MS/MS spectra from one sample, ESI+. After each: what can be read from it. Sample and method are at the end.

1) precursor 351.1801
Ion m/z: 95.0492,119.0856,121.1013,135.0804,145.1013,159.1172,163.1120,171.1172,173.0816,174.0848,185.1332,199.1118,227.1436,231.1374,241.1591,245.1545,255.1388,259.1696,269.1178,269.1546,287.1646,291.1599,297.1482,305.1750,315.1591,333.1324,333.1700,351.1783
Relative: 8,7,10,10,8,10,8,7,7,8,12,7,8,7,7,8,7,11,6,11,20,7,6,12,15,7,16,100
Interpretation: Unknown. Retention 5.6 min.

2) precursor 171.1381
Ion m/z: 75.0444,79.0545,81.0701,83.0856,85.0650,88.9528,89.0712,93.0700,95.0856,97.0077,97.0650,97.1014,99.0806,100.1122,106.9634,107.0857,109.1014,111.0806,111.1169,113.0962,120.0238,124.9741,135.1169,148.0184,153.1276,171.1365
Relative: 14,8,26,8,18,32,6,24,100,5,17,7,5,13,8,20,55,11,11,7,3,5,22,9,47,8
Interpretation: C10H19O2+; most likely C10H18O2 as [M+H]+. No structure assigned. Retention 5.7 min.
Peak formulas, by exact mass: 75.0444 C3H7O2+ loss of C7H12; 79.0545 C6H7+ loss of C4H12O2; 81.0701 C6H9+ loss of C4H10O2; 83.0856 C6H11+ loss of C4H8O2; 85.0650 C5H9O+ loss of C5H10O; 93.0700 C7H9+ loss of C3H10O2; 95.0856 C7H11+ loss of C3H8O2; 97.0650 C6H9O+ loss of C4H10O; 97.1014 C7H13+ loss of C3H6O2; 99.0806 C6H11O+ loss of C4H8O; 107.0857 C8H11+ loss of C2H8O2; 109.1014 C8H13+ loss of C2H6O2; 111.0806 C7H11O+ loss of C3H8O; 111.1169 C8H15+ loss of C2H4O2; 113.0962 C7H13O+ loss of C3H6O; 135.1169 C10H15+ loss of 2 H2O; 153.1276 C10H17O+ loss of H2O; 171.1365 precursor
Structure candidates for C10H18O2 [M+H]+, most likely first: 3-propan-2-ylheptane-2,6-dione, CC(=O)CCC(C(C)=O)C(C)C 0.10; delta-Decalactone, CCCCCC1CCCC(=O)O1 0.08; decane-2,9-dione, CC(=O)CCCCCCC(C)=O 0.04; something else 0.78

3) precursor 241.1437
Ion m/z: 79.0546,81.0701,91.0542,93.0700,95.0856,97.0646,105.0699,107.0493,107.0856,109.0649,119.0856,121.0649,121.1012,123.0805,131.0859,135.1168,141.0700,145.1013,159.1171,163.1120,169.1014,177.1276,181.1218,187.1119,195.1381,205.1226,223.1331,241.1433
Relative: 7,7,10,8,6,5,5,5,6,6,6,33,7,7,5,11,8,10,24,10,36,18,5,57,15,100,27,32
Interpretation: C13H21O4+; most likely C13H20O4 as [M+H]+. No structure assigned. Retention 5.7 min.
Peak formulas, by exact mass: 79.0546 C6H7+; 81.0701 C6H9+; 91.0542 C7H7+; 93.0700 C7H9+; 95.0856 C7H11+; 97.0646 C6H9O+; 105.0699 C8H9+; 107.0493 C7H7O+; 107.0856 C8H11+; 109.0649 C7H9O+; 119.0856 C9H11+; 121.0649 C8H9O+; 123.0805 C8H11O+; 131.0859 C10H11+; 135.1168 C10H15+; 141.0700 C11H9+; 145.1013 C11H13+ loss of C2H8O4; 159.1171 C12H15+ loss of CH6O4; 163.1120 C11H15O+ loss of C2H6O3; 169.1014 C13H13+ loss of H8O4; 177.1276 C12H17O+ loss of CH2O2 + H2O; 181.1218 C11H17O2+ loss of C2H4O2; 187.1119 C13H15O+ loss of 3 H2O; 195.1381 C12H19O2+ loss of CH2O2; 205.1226 C13H17O2+ loss of 2 H2O; 223.1331 C13H19O3+ loss of H2O; 241.1433 precursor

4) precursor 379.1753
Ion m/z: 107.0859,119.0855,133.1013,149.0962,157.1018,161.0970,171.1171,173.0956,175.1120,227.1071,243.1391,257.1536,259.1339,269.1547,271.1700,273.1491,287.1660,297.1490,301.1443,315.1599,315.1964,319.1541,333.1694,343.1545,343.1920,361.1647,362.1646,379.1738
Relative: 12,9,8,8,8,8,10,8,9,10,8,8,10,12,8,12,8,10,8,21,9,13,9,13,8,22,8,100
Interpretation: C20H27O7+; most likely C20H26O7 as [M+H]+. No structure assigned. Retention 5.7 min.
Peak formulas, by exact mass: 107.0859 C8H11+; 119.0855 C9H11+; 133.1013 C10H13+; 149.0962 C10H13O+; 157.1018 C12H13+; 161.0970 C11H13O+; 171.1171 C13H15+; 173.0956 C12H13O+; 175.1120 C12H15O+; 227.1071 C15H15O2+; 243.1391 C16H19O2+; 257.1536 C17H21O2+; 259.1339 C16H19O3+; 269.1547 C18H21O2+; 271.1700 C18H23O2+; 273.1491 C17H21O3+; 297.1490 C19H21O3+ loss of CH6O4; 301.1443 C18H21O4+ loss of C2H6O3; 315.1599 C19H23O4+ loss of CH2O2 + H2O; 319.1541 C18H23O5+ loss of C2H4O2; 333.1694 C19H25O5+ loss of CH2O2; 343.1545 C20H23O5+ loss of 2 H2O; 361.1647 C20H25O6+ loss of H2O; 379.1738 precursor

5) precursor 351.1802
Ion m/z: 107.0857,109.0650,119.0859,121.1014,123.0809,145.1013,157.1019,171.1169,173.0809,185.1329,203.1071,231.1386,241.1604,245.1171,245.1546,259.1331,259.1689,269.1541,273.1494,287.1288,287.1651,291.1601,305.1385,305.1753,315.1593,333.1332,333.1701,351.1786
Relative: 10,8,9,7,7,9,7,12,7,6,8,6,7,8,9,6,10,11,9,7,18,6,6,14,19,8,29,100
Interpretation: C19H27O6+; most likely C19H26O6 as [M+H]+. No structure assigned. Retention 5.8 min.
Peak formulas, by exact mass: 107.0857 C8H11+; 109.0650 C7H9O+; 119.0859 C9H11+; 123.0809 C8H11O+; 145.1013 C11H13+; 157.1019 C12H13+; 171.1169 C13H15+; 173.0809 C8H13O4+; 185.1329 C14H17+; 203.1071 C13H15O2+; 231.1386 C15H19O2+; 245.1171 C15H17O3+; 245.1546 C16H21O2+; 259.1331 C16H19O3+ loss of C3H8O3; 259.1689 C17H23O2+ loss of C2H4O4; 269.1541 C18H21O2+ loss of CH6O4; 273.1494 C17H21O3+ loss of C2H6O3; 287.1288 C17H19O4+ loss of C2H8O2; 287.1651 C18H23O3+ loss of CH2O2 + H2O; 291.1601 C17H23O4+ loss of C2H4O2; 305.1385 C17H21O5+ loss of C2H6O; 305.1753 C18H25O4+ loss of CH2O2; 315.1593 C19H23O4+ loss of 2 H2O; 333.1701 C19H25O5+ loss of H2O; 351.1786 precursor

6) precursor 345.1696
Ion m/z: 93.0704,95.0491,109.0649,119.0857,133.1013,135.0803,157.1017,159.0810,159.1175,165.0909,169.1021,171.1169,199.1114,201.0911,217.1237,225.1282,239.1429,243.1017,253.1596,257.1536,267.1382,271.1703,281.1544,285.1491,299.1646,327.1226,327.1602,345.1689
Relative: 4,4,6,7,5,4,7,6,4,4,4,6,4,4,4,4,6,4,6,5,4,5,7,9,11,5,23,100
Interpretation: Composition C20H25O5+; not identified further. Retention 5.8 min.
Peak formulas, by exact mass: 93.0704 C7H9+; 95.0491 C6H7O+; 109.0649 C7H9O+; 119.0857 C9H11+; 133.1013 C10H13+; 135.0803 C9H11O+; 157.1017 C12H13+; 159.0810 C11H11O+; 159.1175 C12H15+; 165.0909 C10H13O2+; 169.1021 C13H13+; 171.1169 C13H15+; 199.1114 C14H15O+; 201.0911 C13H13O2+; 225.1282 C16H17O+; 239.1429 C17H19O+; 243.1017 C15H15O3+; 253.1596 C18H21O+ loss of C2H4O4; 257.1536 C17H21O2+ loss of C3H4O3; 267.1382 C18H19O2+ loss of C2H6O3; 271.1703 C18H23O2+ loss of C2H2O3; 281.1544 C19H21O2+ loss of CH2O2 + H2O; 285.1491 C18H21O3+ loss of C2H4O2; 299.1646 C19H23O3+ loss of CH2O2; 327.1602 C20H23O4+ loss of H2O; 345.1689 precursor

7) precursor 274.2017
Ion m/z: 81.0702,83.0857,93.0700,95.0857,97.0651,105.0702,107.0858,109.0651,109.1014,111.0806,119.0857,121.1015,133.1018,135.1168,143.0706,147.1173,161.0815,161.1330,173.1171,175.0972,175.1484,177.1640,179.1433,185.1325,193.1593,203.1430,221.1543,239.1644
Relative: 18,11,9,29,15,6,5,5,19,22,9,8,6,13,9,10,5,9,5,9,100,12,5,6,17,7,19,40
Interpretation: C14H28NO4+; most likely C14H24O4 as [M+NH4]+. No structure assigned. Retention 5.9 min.
Peak formulas, by exact mass: 81.0702 C6H9+; 83.0857 C6H11+; 93.0700 C7H9+; 95.0857 C7H11+; 97.0651 C6H9O+; 105.0702 C8H9+; 107.0858 C8H11+; 109.0651 C7H9O+; 109.1014 C8H13+; 111.0806 C7H11O+; 119.0857 C9H11+; 133.1018 C10H13+; 135.1168 C10H15+; 143.0706 C7H11O3+; 147.1173 C11H15+; 161.0815 C7H13O4+; 161.1330 C12H17+; 173.1171 C9H17O3+; 175.0972 C8H15O4+ loss of C6H13N; 175.1484 C13H19+ loss of CH9NO4; 177.1640 C13H21+ loss of CH7NO4; 179.1433 C12H19O+ loss of C2H9NO3; 185.1325 C14H17+ loss of H11NO4; 193.1593 C13H21O+ loss of CH7NO3; 203.1430 C14H19O+ loss of H9NO3; 221.1543 C14H21O2+ loss of 2 H2O + NH3; 239.1644 C14H23O3+ loss of H2O + NH3

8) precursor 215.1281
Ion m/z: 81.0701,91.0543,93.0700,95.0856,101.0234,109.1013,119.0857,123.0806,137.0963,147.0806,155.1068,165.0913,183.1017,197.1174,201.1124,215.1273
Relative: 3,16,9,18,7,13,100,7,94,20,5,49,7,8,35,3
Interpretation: C11H19O4+; most likely C11H18O4 as [M+H]+. No structure assigned. Retention 5.9 min.
Peak formulas, by exact mass: 91.0543 C7H7+; 93.0700 C7H9+; 95.0856 C7H11+; 101.0234 C4H5O3+; 109.1013 C8H13+; 119.0857 C9H11+ loss of C2H8O4; 123.0806 C8H11O+ loss of C3H8O3; 137.0963 C9H13O+ loss of C2H6O3; 147.0806 C10H11O+ loss of CH8O3; 155.1068 C9H15O2+ loss of C2H4O2; 165.0913 C10H13O2+ loss of CH6O2; 183.1017 C10H15O3+ loss of CH4O; 197.1174 C11H17O3+ loss of H2O; 201.1124 C10H17O4+ loss of CH2; 215.1273 precursor
Structure candidates for C11H18O4 [M+H]+, most likely first: 3-cyclohexyl-4-methoxy-4-oxobutanoic acid, COC(=O)C(CC(=O)O)C1CCCCC1 0.08; 2-(cyclohexylmethyl)-3-methoxy-3-oxopropanoic acid, COC(=O)C(CC1CCCCC1)C(=O)O 0.04; something else 0.88

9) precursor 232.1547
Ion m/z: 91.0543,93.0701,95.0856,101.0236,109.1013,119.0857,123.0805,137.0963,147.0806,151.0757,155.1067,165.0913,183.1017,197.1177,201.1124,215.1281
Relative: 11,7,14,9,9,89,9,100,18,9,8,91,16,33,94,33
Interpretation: Composition C11H22NO4+; not identified further. Retention 6.0 min.
Peak formulas, by exact mass: 91.0543 C7H7+; 93.0701 C7H9+; 95.0856 C7H11+; 101.0236 C4H5O3+; 109.1013 C8H13+; 119.0857 C9H11+; 123.0805 C8H11O+; 137.0963 C9H13O+ loss of C2H9NO3; 147.0806 C10H11O+ loss of CH11NO3; 151.0757 C9H11O2+ loss of C2H11NO2; 155.1067 C9H15O2+ loss of C2H7NO2; 165.0913 C10H13O2+ loss of CH9NO2; 183.1017 C10H15O3+ loss of CH7NO; 197.1177 C11H17O3+ loss of H2O + NH3; 201.1124 C10H17O4+ loss of CH5N; 215.1281 C11H19O4+ loss of NH3

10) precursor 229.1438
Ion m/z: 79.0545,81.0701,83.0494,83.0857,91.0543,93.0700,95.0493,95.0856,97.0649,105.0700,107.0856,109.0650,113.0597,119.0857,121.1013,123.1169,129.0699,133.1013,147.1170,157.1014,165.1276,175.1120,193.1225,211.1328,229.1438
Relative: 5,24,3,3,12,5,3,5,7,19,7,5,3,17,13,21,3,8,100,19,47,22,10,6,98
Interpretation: [M+H]+ of C12H20O4. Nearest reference: FA 12:2;O2; the fit is partial. Class: fatty acid. Retention 6.0 min.
Peak formulas, by exact mass: 79.0545 C6H7+; 81.0701 C6H9+; 83.0494 C5H7O+; 83.0857 C6H11+; 91.0543 C7H7+; 93.0700 C7H9+; 95.0493 C6H7O+; 95.0856 C7H11+; 97.0649 C6H9O+; 105.0700 C8H9+; 107.0856 C8H11+; 109.0650 C7H9O+; 113.0597 C6H9O2+; 119.0857 C9H11+; 123.1169 C9H15+; 129.0699 C10H9+; 133.1013 C10H13+ loss of C2H8O4; 147.1170 C11H15+ loss of CH6O4; 157.1014 C12H13+ loss of H8O4; 165.1276 C11H17O+ loss of CH2O2 + H2O; 175.1120 C12H15O+ loss of 3 H2O; 193.1225 C12H17O2+ loss of 2 H2O; 229.1438 precursor

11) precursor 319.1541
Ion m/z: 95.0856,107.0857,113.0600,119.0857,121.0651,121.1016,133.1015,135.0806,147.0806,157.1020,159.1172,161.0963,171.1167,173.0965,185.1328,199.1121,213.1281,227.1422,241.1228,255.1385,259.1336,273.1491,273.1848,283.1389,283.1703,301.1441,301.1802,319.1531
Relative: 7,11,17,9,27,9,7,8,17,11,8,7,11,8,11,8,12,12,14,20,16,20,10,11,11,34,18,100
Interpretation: Composition C18H23O5+; not identified further. Retention 6.0 min.
Peak formulas, by exact mass: 95.0856 C7H11+; 107.0857 C8H11+; 113.0600 C6H9O2+; 119.0857 C9H11+; 121.0651 C8H9O+; 133.1015 C10H13+; 135.0806 C9H11O+; 147.0806 C10H11O+; 157.1020 C12H13+; 159.1172 C12H15+; 161.0963 C11H13O+; 171.1167 C13H15+; 173.0965 C12H13O+; 185.1328 C14H17+; 199.1121 C14H15O+; 213.1281 C15H17O+; 241.1228 C16H17O2+ loss of C2H6O3; 255.1385 C17H19O2+ loss of CH2O2 + H2O; 259.1336 C16H19O3+ loss of C2H4O2; 273.1491 C17H21O3+ loss of CH2O2; 301.1441 C18H21O4+ loss of H2O; 319.1531 precursor

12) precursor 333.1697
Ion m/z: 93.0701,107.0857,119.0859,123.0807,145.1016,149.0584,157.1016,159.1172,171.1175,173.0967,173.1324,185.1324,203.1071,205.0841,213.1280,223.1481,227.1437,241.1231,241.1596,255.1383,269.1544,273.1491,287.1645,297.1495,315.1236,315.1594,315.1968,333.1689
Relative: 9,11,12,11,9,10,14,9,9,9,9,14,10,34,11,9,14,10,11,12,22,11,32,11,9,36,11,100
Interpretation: Composition C19H25O5+; not identified further. Retention 6.0 min.
Peak formulas, by exact mass: 93.0701 C7H9+; 107.0857 C8H11+; 119.0859 C9H11+; 123.0807 C8H11O+; 145.1016 C11H13+; 157.1016 C12H13+; 159.1172 C12H15+; 171.1175 C13H15+; 173.0967 C12H13O+; 173.1324 C13H17+; 185.1324 C14H17+; 203.1071 C13H15O2+; 213.1280 C15H17O+; 223.1481 C17H19+; 227.1437 C16H19O+; 241.1231 C16H17O2+ loss of C3H8O3; 241.1596 C17H21O+ loss of C2H4O4; 255.1383 C17H19O2+ loss of C2H6O3; 269.1544 C18H21O2+ loss of CH2O2 + H2O; 273.1491 C17H21O3+ loss of C2H4O2; 287.1645 C18H23O3+ loss of CH2O2; 297.1495 C19H21O3+ loss of 2 H2O; 315.1594 C19H23O4+ loss of H2O; 333.1689 precursor

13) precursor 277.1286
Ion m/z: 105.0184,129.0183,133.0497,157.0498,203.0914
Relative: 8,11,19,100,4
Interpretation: Triethyl citrate, C12H20O7, [M+H]+, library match (level 2). SMILES C(O)(CC(=O)OCC)(CC(=O)OCC)C(=O)OCC. (Organic acids and derivatives > Carboxylic acids and derivatives). Retention 6.0 min.
Peak formulas, by exact mass: 105.0184 C3H5O4+; 129.0183 C5H5O4+; 133.0497 C5H9O4+; 157.0498 C7H9O4+; 203.0914 C9H15O5+ loss of C3H6O2

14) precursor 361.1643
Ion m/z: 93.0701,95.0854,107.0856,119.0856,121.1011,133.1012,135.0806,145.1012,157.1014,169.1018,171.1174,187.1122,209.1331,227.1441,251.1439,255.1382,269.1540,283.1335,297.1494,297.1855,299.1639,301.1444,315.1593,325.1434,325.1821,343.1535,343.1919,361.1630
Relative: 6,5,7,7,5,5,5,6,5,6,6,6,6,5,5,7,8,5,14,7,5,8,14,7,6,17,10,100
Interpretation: C20H25O6+; most likely C20H24O6 as [M+H]+. No structure assigned. Retention 6.1 min.
Peak formulas, by exact mass: 93.0701 C7H9+; 95.0854 C7H11+; 107.0856 C8H11+; 119.0856 C9H11+; 133.1012 C10H13+; 135.0806 C9H11O+; 145.1012 C11H13+; 157.1014 C12H13+; 169.1018 C13H13+; 171.1174 C13H15+; 187.1122 C13H15O+; 209.1331 C16H17+; 227.1441 C16H19O+; 251.1439 C18H19O+; 255.1382 C17H19O2+; 269.1540 C18H21O2+ loss of C2H4O4; 283.1335 C18H19O3+ loss of C2H6O3; 297.1494 C19H21O3+ loss of CH2O2 + H2O; 299.1639 C19H23O3+ loss of CH2O3; 301.1444 C18H21O4+ loss of C2H4O2; 315.1593 C19H23O4+ loss of CH2O2; 325.1434 C20H21O4+ loss of 2 H2O; 343.1535 C20H23O5+ loss of H2O; 361.1630 precursor

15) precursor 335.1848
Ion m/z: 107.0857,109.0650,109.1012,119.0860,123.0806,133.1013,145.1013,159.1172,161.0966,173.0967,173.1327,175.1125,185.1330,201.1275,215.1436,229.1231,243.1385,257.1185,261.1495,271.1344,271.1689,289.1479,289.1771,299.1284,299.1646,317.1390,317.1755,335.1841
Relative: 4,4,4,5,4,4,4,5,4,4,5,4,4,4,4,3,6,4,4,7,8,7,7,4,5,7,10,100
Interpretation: Composition C19H27O5+; not identified further. Retention 6.1 min.
Peak formulas, by exact mass: 107.0857 C8H11+; 109.0650 C7H9O+; 109.1012 C8H13+; 119.0860 C9H11+; 123.0806 C8H11O+; 133.1013 C10H13+; 145.1013 C11H13+; 159.1172 C12H15+; 161.0966 C11H13O+; 173.0967 C12H13O+; 173.1327 C13H17+; 175.1125 C12H15O+; 185.1330 C14H17+; 201.1275 C14H17O+; 215.1436 C15H19O+; 229.1231 C15H17O2+; 243.1385 C16H19O2+ loss of C3H8O3; 257.1185 C16H17O3+ loss of C3H10O2; 261.1495 C16H21O3+ loss of C3H6O2; 271.1689 C18H23O2+ loss of CH2O2 + H2O; 299.1646 C19H23O3+ loss of 2 H2O; 317.1755 C19H25O4+ loss of H2O; 335.1841 precursor

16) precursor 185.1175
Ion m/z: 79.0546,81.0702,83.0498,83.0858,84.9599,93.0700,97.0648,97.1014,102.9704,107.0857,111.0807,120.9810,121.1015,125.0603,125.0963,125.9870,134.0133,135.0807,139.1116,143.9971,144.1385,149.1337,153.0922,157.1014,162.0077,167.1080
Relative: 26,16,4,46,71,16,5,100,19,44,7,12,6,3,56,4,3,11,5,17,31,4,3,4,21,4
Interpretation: Composition C10H17O3+; not identified further. Retention 6.2 min.
Peak formulas, by exact mass: 79.0546 C6H7+; 81.0702 C6H9+; 83.0498 C5H7O+; 83.0858 C6H11+; 93.0700 C7H9+ loss of C3H8O3; 97.0648 C6H9O+ loss of C4H8O2; 97.1014 C7H13+ loss of C3H4O3; 107.0857 C8H11+ loss of C2H6O3; 111.0807 C7H11O+ loss of C3H6O2; 125.0963 C8H13O+ loss of C2H4O2; 135.0807 C9H11O+ loss of CH6O2; 139.1116 C9H15O+ loss of CH2O2

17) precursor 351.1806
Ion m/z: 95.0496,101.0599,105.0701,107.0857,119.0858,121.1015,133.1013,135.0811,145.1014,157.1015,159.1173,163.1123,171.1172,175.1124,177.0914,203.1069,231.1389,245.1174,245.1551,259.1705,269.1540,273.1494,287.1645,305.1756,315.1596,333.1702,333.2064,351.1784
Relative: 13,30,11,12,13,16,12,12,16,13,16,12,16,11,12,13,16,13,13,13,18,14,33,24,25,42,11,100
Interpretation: No confident match or formula. Retention 6.2 min.

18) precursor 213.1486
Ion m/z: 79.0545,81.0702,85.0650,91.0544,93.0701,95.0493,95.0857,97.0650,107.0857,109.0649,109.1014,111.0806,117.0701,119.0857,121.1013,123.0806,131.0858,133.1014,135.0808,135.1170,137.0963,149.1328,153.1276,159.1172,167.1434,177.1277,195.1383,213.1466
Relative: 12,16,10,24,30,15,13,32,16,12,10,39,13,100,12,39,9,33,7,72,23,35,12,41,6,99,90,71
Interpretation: Not annotated. Retention 6.2 min.

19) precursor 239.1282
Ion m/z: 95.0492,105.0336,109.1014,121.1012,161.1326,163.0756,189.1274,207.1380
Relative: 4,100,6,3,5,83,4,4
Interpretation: C13H19O4+; most likely C13H18O4 as [M+H]+. No structure assigned. Class: Benzene and substituted derivatives. Retention 6.3 min.
Peak formulas, by exact mass: 95.0492 C6H7O+; 105.0336 C7H5O+; 109.1014 C8H13+; 161.1326 C12H17+ loss of CH2O4; 163.0756 C10H11O2+ loss of C3H8O2

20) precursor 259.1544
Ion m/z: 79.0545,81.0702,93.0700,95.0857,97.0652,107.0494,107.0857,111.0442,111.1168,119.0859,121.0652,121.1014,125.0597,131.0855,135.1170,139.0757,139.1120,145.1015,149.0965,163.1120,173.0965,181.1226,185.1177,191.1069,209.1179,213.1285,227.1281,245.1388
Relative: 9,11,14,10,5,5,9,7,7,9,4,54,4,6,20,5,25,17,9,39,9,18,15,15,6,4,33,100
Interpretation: C13H23O5+; most likely C13H22O5 as [M+H]+. No structure assigned. Retention 6.4 min.
Peak formulas, by exact mass: 79.0545 C6H7+; 81.0702 C6H9+; 93.0700 C7H9+; 95.0857 C7H11+; 97.0652 C6H9O+; 107.0494 C7H7O+; 107.0857 C8H11+; 111.0442 C6H7O2+; 111.1168 C8H15+; 119.0859 C9H11+; 121.0652 C8H9O+; 131.0855 C10H11+; 135.1170 C10H15+; 139.0757 C8H11O2+; 139.1120 C9H15O+; 145.1015 C11H13+; 149.0965 C10H13O+; 163.1120 C11H15O+ loss of C2H8O4; 173.0965 C12H13O+ loss of CH10O4; 181.1226 C11H17O2+ loss of C2H6O3; 185.1177 C10H17O3+ loss of C3H6O2; 191.1069 C12H15O2+ loss of CH8O3; 209.1179 C12H17O3+ loss of CH6O2; 227.1281 C12H19O4+ loss of CH4O; 245.1388 C12H21O5+ loss of CH2

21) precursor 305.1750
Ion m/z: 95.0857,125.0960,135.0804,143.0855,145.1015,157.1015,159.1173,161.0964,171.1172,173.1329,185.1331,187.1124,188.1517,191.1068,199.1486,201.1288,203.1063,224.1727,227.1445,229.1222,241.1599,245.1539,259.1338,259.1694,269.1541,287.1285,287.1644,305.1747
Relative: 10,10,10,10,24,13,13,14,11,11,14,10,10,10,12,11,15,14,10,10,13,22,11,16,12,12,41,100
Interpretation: Composition C18H25O4+; not identified further. Retention 6.4 min.
Peak formulas, by exact mass: 95.0857 C7H11+; 125.0960 C8H13O+; 135.0804 C9H11O+; 143.0855 C11H11+; 145.1015 C11H13+; 157.1015 C12H13+; 159.1173 C12H15+; 161.0964 C11H13O+; 171.1172 C13H15+; 173.1329 C13H17+; 185.1331 C14H17+; 187.1124 C13H15O+; 191.1068 C12H15O2+; 199.1486 C15H19+; 203.1063 C13H15O2+; 229.1222 C15H17O2+ loss of C3H8O2; 241.1599 C17H21O+ loss of CH2O2 + H2O; 245.1539 C16H21O2+ loss of C2H4O2; 259.1338 C16H19O3+ loss of C2H6O; 259.1694 C17H23O2+ loss of CH2O2; 269.1541 C18H21O2+ loss of 2 H2O; 287.1644 C18H23O3+ loss of H2O; 305.1747 precursor
Structure candidates for C18H24O4 [M+H]+, most likely first: C=C1CCC(C2CC(=O)OC2=O)C(=O)CCC2C1CC2(C)C 0.22; something else 0.78

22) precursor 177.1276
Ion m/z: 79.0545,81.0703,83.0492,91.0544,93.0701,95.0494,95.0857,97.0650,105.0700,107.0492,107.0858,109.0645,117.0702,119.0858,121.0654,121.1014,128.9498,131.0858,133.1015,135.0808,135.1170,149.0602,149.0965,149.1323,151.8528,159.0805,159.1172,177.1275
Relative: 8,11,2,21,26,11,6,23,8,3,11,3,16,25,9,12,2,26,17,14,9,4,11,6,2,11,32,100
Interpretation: Composition C12H17O+; not identified further. Retention 6.4 min.
Peak formulas, by exact mass: 79.0545 C6H7+ loss of C6H10O; 81.0703 C6H9+ loss of C6H8O; 83.0492 C5H7O+ loss of C7H10; 91.0544 C7H7+ loss of C5H10O; 93.0701 C7H9+ loss of C5H8O; 95.0494 C6H7O+ loss of C6H10; 95.0857 C7H11+ loss of C5H6O; 97.0650 C6H9O+ loss of C6H8; 105.0700 C8H9+ loss of C4H8O; 107.0492 C7H7O+ loss of C5H10; 107.0858 C8H11+ loss of C4H6O; 109.0645 C7H9O+ loss of C5H8; 117.0702 C9H9+ loss of C3H8O; 119.0858 C9H11+ loss of C3H6O; 121.0654 C8H9O+ loss of C4H8; 131.0858 C10H11+ loss of C2H6O; 133.1015 C10H13+ loss of C2H4O; 135.0808 C9H11O+ loss of C3H6; 135.1170 C10H15+ loss of C2H2O; 149.0965 C10H13O+ loss of C2H4; 149.1323 C11H17+ loss of CO; 159.1172 C12H15+ loss of H2O; 177.1275 precursor

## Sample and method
Source given for the study: environmental samples
Acquired on: Q Exactive
Method: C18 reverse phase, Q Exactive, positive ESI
Extract: solid phase extraction (PPL), methanol
Material: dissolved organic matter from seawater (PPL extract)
Data set: Lab ETNP 2017 and 2018
